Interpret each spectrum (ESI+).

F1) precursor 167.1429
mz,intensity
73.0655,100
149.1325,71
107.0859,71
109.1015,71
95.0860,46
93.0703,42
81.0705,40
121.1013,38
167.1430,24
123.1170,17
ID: Assigned ions: 149.1325 C11H17+, 109.1015 C8H13+, 107.0859 C8H11+, 73.0655 C4H9O+. The ion is C11H19O+. Estimated probability 1.00. Observed at 576 s.

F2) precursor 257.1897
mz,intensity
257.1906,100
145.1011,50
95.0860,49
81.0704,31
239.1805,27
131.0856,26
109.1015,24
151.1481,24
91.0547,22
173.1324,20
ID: Fragments: 145.1011 C11H13+, 95.0860 C7H11+. Tentative composition C18H25O+. Estimated probability 0.80. Observed at 588 s.

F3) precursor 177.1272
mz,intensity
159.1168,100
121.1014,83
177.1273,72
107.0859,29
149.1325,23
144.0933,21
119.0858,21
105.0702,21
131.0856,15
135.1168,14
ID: Fragment formulas: 159.1168 C12H15+, 121.1014 C9H13+, 107.0859 C8H11+. The ion is C12H17O+. Estimated probability 1.00. Observed at 575 s.

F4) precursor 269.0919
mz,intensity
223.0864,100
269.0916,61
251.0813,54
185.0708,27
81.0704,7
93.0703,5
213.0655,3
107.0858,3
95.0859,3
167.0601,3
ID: Fragment formulas: 251.0813 C15H11N2O2+, 223.0864 C14H11N2O+. C15H13N2O3+; most likely C15H12N2O3 as [M+H]+. No structure assigned. Estimated probability 0.99. Observed at 613 s.
Ranked candidates for C15H12N2O3 [M+H]+: 4-oxo-4-(9H-pyrido[3,4-b]indol-1-yl)butanoic acid, O=C(O)CCC(=O)c1nccc2c1[nH]c1ccccc12 0.43; 4-oxo-4-(9H-pyrido[2,3-b]indol-6-yl)butanoic acid, O=C(O)CCC(=O)c1ccc2[nH]c3ncccc3c2c1 0.05; other 0.52

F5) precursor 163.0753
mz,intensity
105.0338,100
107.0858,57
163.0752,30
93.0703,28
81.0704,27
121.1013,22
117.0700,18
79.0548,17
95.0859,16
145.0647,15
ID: Assigned ions: 107.0858 C8H11+, 105.0338 C7H5O+. The ion is C10H11O2+. Estimated probability 1.00. Observed at 608 s.

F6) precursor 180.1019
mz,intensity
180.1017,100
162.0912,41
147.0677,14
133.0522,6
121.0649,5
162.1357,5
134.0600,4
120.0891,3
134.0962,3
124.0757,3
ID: The ion is C10H14NO2+. Estimated probability 1.00. Observed at 584 s.

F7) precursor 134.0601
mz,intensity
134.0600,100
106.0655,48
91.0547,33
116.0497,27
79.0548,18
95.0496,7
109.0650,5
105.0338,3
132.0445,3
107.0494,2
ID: Peaks explained: 116.0497 C8H6N+, 106.0655 C7H8N+, 91.0547 C7H7+, 79.0548 C6H7+. The ion is C8H8NO+. Estimated probability 1.00. Observed at 582 s.
Ranked candidates: Isoindolin-1-one, OC1=NCc2ccccc21 as [M+H]+ 0.12; 2-Oxindole, O=C1Cc2ccccc2N1 as [M+H]+ 0.07; N-Methylanthranilic Acid, CNc1ccccc1C(=O)O as [M+H-H2O]+ 0.05; other 0.76

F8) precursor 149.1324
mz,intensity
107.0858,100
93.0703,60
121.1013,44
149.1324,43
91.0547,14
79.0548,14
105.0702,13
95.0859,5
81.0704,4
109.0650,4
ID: Fragments: 107.0858 C8H11+, 93.0703 C7H9+. The ion is C11H17+. Estimated probability 1.00. May be an in-source fragment of F3. Observed at 574 s.

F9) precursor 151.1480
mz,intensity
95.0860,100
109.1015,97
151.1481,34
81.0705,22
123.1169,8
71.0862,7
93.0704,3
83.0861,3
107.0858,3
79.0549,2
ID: Peaks explained: 123.1169 C9H15+, 109.1015 C8H13+, 95.0860 C7H11+, 81.0705 C6H9+, 71.0862 C5H11+. The ion is C11H19+. Estimated probability 1.00. Observed at 571 s.

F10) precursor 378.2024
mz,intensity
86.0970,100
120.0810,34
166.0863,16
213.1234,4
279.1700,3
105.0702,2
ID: Fragment formulas: 213.1234 C10H17N2O3+, 166.0863 C9H12NO2+, 120.0810 C8H10N+, 86.0970 C5H12N+. C19H28N3O5+; most likely C19H27N3O5 as [M+H]+. No structure assigned. Estimated probability 0.99. Observed at 585 s.

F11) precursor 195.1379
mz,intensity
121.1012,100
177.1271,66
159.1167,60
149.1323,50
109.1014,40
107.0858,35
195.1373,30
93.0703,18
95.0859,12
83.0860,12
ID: Fragment formulas: 177.1271 C12H17O+, 121.1012 C9H13+. The ion is C12H19O2+. Estimated probability 1.00. Observed at 574 s.

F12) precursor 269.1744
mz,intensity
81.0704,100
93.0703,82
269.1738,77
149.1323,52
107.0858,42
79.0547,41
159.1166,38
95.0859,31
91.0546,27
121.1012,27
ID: Fragments: 93.0703 C7H9+, 81.0704 C6H9+. The ion is C15H25O4+. Estimated probability 1.00. Observed at 572 s.

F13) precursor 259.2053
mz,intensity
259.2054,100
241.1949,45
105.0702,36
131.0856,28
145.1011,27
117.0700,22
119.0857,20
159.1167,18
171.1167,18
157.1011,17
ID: Assigned ions: 241.1949 C18H25+, 145.1011 C11H13+, 131.0856 C10H11+, 119.0857 C9H11+, 117.0700 C9H9+, 105.0702 C8H9+. The ion is C18H27O+. Estimated probability 1.00. Observed at 614 s.

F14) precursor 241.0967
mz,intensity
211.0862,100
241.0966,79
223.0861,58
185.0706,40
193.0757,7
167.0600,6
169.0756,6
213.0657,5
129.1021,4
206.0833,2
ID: C14H13N2O2+; most likely C14H12N2O2 as [M+H]+. No structure assigned. Estimated probability 0.99. Observed at 591 s.
Ranked candidates for C14H12N2O2 [M+H]+: 3-hydroxy-1-(9H-pyrido[3,4-b]indol-1-yl)propan-1-one, O=C(CCO)c1nccc2c1[nH]c1ccccc12 (in silico) 0.21; other 0.79

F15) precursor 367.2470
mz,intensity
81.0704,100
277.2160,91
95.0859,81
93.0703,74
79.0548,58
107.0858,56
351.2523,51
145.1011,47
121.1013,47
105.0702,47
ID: Main product ions: 277.2160 C18H29O2+, 95.0859 C7H11+, 93.0703 C7H9+, 81.0704 C6H9+. The ion is C21H35O5+. Estimated probability 0.98. Observed at 611 s.

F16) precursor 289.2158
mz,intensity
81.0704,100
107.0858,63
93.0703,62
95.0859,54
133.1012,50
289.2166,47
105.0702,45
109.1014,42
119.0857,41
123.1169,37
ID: Assigned ions: 107.0858 C8H11+, 93.0703 C7H9+, 81.0704 C6H9+. The ion is C19H29O2+. Estimated probability 1.00. Observed at 628 s.

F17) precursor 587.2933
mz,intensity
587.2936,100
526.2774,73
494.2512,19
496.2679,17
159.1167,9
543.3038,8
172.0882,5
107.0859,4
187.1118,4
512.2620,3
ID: Peaks explained: 526.2774 C28H41NNaO7+, 496.2679 C27H39NNaO6+, 494.2512 C27H37NNaO6+, 159.1167 C12H15+. Level 3: related to the [M+Na]+ ion of Geldanamycin, COc1c(O)cc2c(O)c1C=C(C)CC(OC)C(O)C(C)C=C(C)C(OC(N)=O)C(OC)C=CC=C(C)C(=O)N2, with +H4 (+4.0313 Da). Ion C29H44N2NaO9+, neutral C29H44N2O9. Likely change: four more hydrogens. The link is tentative. Observed at 571 s.

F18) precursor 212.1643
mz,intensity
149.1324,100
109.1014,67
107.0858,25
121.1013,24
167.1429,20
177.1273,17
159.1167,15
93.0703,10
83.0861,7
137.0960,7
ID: Assigned ions: 149.1324 C11H17+, 121.1013 C9H13+, 109.1014 C8H13+, 107.0858 C8H11+. The ion is C12H22NO2+. Estimated probability 1.00. Observed at 573 s.

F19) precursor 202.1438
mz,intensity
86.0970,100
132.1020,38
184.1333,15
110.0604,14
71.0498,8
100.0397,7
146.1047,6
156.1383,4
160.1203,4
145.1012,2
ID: Main product ions: 184.1333 C10H18NO2+, 132.1020 C6H14NO2+, 110.0604 C6H8NO+, 86.0970 C5H12N+. C10H20NO3+; most likely C10H19NO3 as [M+H]+. No structure assigned. Estimated probability 0.95. Observed at 576 s.

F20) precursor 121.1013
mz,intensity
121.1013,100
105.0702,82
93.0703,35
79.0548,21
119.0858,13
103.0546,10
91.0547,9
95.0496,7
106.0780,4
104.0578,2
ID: Fragments: 105.0702 C8H9+, 93.0703 C7H9+, 91.0547 C7H7+, 79.0548 C6H7+. The ion is C9H13+. Estimated probability 1.00. May be an in-source fragment of F18. Observed at 575 s.

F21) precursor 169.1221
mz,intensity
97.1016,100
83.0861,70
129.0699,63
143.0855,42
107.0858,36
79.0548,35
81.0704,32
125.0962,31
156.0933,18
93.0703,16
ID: The ion is C10H17O2+. Estimated probability 1.00. Observed at 592 s.

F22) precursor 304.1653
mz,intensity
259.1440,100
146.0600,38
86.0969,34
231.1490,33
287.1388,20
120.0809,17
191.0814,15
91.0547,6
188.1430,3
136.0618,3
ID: Fragment formulas: 259.1440 C15H19N2O2+, 146.0600 C9H8NO+. C16H22N3O3+; most likely C16H21N3O3 as [M+H]+. No structure assigned. Estimated probability 0.96. Observed at 583 s.

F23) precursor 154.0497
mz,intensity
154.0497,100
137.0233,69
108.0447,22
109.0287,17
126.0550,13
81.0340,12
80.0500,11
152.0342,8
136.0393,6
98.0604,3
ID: Peaks explained: 137.0233 C7H5O3+, 126.0550 C6H8NO2+, 109.0287 C6H5O2+, 108.0447 C6H6NO+. The ion is C7H8NO3+. Estimated probability 1.00. Observed at 627 s.

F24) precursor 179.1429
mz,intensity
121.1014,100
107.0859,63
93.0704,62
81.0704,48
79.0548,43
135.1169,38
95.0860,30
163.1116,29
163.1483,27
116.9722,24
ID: Peaks explained: 121.1014 C9H13+, 107.0859 C8H11+, 93.0704 C7H9+. The ion is C12H19O+. Estimated probability 1.00. Observed at 609 s.

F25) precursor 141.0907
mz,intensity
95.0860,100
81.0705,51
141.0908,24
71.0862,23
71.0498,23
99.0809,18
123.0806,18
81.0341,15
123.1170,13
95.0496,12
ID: Main product ions: 123.0806 C8H11O+, 99.0809 C6H11O+, 95.0860 C7H11+, 81.0705 C6H9+, 71.0862 C5H11+, 71.0498 C4H7O+. The ion is C8H13O2+. Estimated probability 1.00. Observed at 625 s.

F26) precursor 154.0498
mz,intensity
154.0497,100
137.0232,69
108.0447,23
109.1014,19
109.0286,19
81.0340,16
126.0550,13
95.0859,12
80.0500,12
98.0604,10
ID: Fragment formulas: 137.0232 C7H5O3+, 126.0550 C6H8NO2+, 109.0286 C6H5O2+, 108.0447 C6H6NO+, 81.0340 C5H5O+, 80.0500 C5H6N+. The ion is C7H8NO3+. Estimated probability 1.00. Observed at 603 s.

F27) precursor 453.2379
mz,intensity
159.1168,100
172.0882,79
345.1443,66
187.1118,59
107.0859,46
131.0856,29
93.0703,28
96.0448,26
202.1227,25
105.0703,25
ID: Assigned ions: 345.1443 C18H21N2O5+, 187.1118 C13H15O+, 159.1168 C12H15+, 107.0859 C8H11+. The ion is C26H33N2O5+. Estimated probability 0.92. Observed at 628 s.

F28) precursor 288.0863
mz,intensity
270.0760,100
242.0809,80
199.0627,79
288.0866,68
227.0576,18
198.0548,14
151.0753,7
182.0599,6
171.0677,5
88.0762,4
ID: Peaks explained: 270.0760 C15H12NO4+, 242.0809 C14H12NO3+, 198.0548 C12H8NO2+. C15H14NO5+; most likely C15H13NO5 as [M+H]+. No structure assigned. Estimated probability 0.93. Observed at 610 s.

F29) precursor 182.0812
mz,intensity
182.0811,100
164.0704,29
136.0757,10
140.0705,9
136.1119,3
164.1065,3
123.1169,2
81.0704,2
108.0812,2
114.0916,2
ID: Fragment formulas: 164.0704 C9H10NO2+, 140.0705 C7H10NO2+, 136.0757 C8H10NO+. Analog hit: 3,4-dihydroxyphenylglycol | OCC(O)c1ccc(O)c(O)c1 | [M+H-H2O]+ | delta +29.0265 | +CH3N. That gives C9H12NO3+. Treat the relationship as a lead only. Observed at 605 s.

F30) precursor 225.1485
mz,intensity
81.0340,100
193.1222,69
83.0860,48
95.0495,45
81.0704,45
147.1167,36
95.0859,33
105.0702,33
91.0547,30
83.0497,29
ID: Fragments: 193.1222 C12H17O2+, 147.1167 C11H15+, 95.0495 C6H7O+, 83.0860 C6H11+, 81.0704 C6H9+, 81.0340 C5H5O+. The ion is C13H21O3+. Estimated probability 1.00. Observed at 611 s.

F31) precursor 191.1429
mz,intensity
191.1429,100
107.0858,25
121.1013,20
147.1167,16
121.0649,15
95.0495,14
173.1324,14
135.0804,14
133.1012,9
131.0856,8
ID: Peaks explained: 147.1167 C11H15+, 121.1013 C9H13+, 121.0649 C8H9O+, 107.0858 C8H11+. The ion is C13H19O+. Estimated probability 1.00. Observed at 589 s.
Ranked candidates: 4-[(E)-but-2-enylidene]-3,5,5-trimethylcyclohex-2-en-1-one, CC=CC=C1C(C)=CC(=O)CC1(C)C as [M+H]+ 0.06; 4-Oxo-.beta.-isodamascol, C=C(C)C(O)C1=C(C)C(=O)CCC1(C)C as [M+H-H2O]+ 0.04; CC12C=CC(=O)CC1C(C)(C)C(O)CC2 as [M+H-H2O]+ 0.03; other 0.87

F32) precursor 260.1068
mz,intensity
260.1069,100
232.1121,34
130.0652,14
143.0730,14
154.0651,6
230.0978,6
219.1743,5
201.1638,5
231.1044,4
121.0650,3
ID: Assigned ions: 232.1121 C17H14N+, 130.0652 C9H8N+. C18H14NO+; most likely C18H13NO as [M+H]+. No structure assigned. Estimated probability 0.91. Observed at 606 s.

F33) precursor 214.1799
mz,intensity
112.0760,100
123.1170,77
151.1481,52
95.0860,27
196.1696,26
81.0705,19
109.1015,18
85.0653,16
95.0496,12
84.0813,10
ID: Assigned ions: 196.1696 C12H22NO+, 151.1481 C11H19+, 123.1170 C9H15+, 112.0760 C6H10NO+, 95.0860 C7H11+, 81.0705 C6H9+. The ion is C12H24NO2+. Estimated probability 0.98. Observed at 573 s.

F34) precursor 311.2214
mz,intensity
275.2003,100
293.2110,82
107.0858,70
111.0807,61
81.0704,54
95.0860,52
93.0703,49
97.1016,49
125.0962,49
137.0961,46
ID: Main product ions: 293.2110 C18H29O3+, 275.2003 C18H27O2+, 107.0858 C8H11+. Precursor ion composition C18H31O4+; no structure assigned. Observed at 586 s.

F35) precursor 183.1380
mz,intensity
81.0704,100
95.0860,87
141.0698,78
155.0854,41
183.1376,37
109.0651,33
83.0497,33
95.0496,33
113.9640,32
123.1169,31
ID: Assigned ions: 95.0860 C7H11+, 81.0704 C6H9+. The ion is C11H19O2+. Estimated probability 1.00. Observed at 602 s.

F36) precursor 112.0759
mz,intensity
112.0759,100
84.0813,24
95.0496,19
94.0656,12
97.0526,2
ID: Main product ions: 95.0496 C6H7O+, 94.0656 C6H8N+, 84.0813 C5H10N+. C6H10NO+; most likely C6H9NO as [M+H]+. No structure assigned. Estimated probability 0.90. Observed at 571 s.

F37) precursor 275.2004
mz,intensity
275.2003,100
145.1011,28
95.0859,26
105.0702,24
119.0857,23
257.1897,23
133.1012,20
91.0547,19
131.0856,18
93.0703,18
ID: Peaks explained: 145.1011 C11H13+, 119.0857 C9H11+, 105.0702 C8H9+, 95.0859 C7H11+. The ion is C18H27O2+. Estimated probability 1.00. Observed at 602 s.

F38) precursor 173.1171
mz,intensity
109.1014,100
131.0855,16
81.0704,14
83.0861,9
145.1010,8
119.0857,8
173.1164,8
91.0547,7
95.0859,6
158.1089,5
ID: Main product ions: 109.1014 C8H13+, 83.0861 C6H11+, 81.0704 C6H9+. The ion is C9H17O3+. Estimated probability 1.00. Observed at 592 s.

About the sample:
MS platform: Q Exactive
Medium: modified maltose-yeast extract-malt extract agar
Run type: medium control
Study: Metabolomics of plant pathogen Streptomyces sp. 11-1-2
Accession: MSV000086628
